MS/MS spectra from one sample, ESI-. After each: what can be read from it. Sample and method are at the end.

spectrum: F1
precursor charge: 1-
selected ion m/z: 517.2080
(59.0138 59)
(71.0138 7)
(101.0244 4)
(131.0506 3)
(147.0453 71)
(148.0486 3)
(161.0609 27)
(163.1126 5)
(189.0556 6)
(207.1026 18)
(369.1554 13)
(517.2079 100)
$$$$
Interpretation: C27H33O10-; most likely C27H34O10 as [M-H]-. No structure assigned. (p = 0.97). Collision energy 27.5.
Fragment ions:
  59.0138: C2H3O2-
  71.0138: C3H3O2-
  101.0244: C4H5O3-
  131.0506: C9H7O-
  147.0453: C9H7O2-
  161.0609: C10H9O2-
  163.1126: C11H15O-
  189.0556: C11H9O3-
  207.1026: C12H15O3-
  369.1554: C18H25O8- (C9H8O2 lost)
  517.2079: C27H33O10- precursor

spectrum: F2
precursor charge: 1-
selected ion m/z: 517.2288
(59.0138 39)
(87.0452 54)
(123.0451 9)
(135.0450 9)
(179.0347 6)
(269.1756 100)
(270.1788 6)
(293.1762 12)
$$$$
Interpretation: C24H37O12-; most likely C24H38O12 as [M-H]-. No structure assigned. (p = 0.97). Collision energy 27.5.
Fragment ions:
  59.0138: C2H3O2-
  87.0452: C4H7O2-
  123.0451: C7H7O2-
  135.0450: C8H7O2-
  179.0347: C9H7O4-
  269.1756: C15H25O4-
  293.1762: C17H25O4-

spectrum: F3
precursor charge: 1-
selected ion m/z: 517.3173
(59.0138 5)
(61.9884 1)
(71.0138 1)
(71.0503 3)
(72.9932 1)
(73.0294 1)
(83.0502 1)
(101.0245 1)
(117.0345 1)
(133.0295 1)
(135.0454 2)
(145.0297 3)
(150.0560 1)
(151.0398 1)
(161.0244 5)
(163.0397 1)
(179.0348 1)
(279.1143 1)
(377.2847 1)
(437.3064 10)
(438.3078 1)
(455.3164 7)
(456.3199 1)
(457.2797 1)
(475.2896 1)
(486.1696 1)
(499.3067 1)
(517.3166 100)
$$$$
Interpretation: Composition C30H45O7-; not identified further. (p = 1.00). Collision energy 27.5.
Fragment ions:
  59.0138: C2H3O2-
  71.0138: C3H3O2-
  71.0503: C4H7O-
  72.9932: C2HO3-
  73.0294: C3H5O2-
  83.0502: C5H7O-
  101.0245: C4H5O3-
  117.0345: C8H5O-
  133.0295: C8H5O2-
  135.0454: C8H7O2-
  145.0297: C9H5O2-
  151.0398: C8H7O3-
  161.0244: C9H5O3-
  163.0397: C9H7O3-
  179.0348: C9H7O4-
  437.3064: C29H41O3- (CH4O4 lost)
  455.3164: C29H43O4- (CH2O3 lost)
  499.3067: C30H43O6- (H2O lost)
  517.3166: C30H45O7- precursor

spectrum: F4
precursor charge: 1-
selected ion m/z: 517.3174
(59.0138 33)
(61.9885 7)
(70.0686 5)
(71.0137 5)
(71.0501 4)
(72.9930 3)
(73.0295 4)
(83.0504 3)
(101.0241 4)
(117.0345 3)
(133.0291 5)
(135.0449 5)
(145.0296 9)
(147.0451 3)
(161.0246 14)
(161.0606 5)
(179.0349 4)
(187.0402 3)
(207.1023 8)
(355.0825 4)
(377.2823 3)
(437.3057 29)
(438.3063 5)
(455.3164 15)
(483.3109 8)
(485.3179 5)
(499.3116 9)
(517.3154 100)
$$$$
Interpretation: Composition C30H45O7-; not identified further. (p = 1.00). Collision energy 27.5.
Fragment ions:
  59.0138: C2H3O2-
  71.0137: C3H3O2-
  71.0501: C4H7O-
  72.9930: C2HO3-
  73.0295: C3H5O2-
  83.0504: C5H7O-
  101.0241: C4H5O3-
  117.0345: C8H5O-
  133.0291: C8H5O2-
  135.0449: C8H7O2-
  145.0296: C9H5O2-
  147.0451: C9H7O2-
  161.0246: C9H5O3-
  161.0606: C10H9O2-
  179.0349: C9H7O4-
  187.0402: C11H7O3-
  207.1023: C12H15O3-
  455.3164: C29H43O4- (CH2O3 lost)
  517.3154: C30H45O7- precursor

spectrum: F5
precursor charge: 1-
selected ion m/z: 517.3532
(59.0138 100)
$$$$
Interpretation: Composition C31H49O6-; not identified further. (p = 0.91). Collision energy 27.5.
Fragment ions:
  59.0138: C2H3O2-

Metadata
Species named by the depositors: Perilla frutescens
Mass spectrometer: Q Exactive
Project: Reference metabolome of Perilla frutescens, several tissues, redundant spectra removed
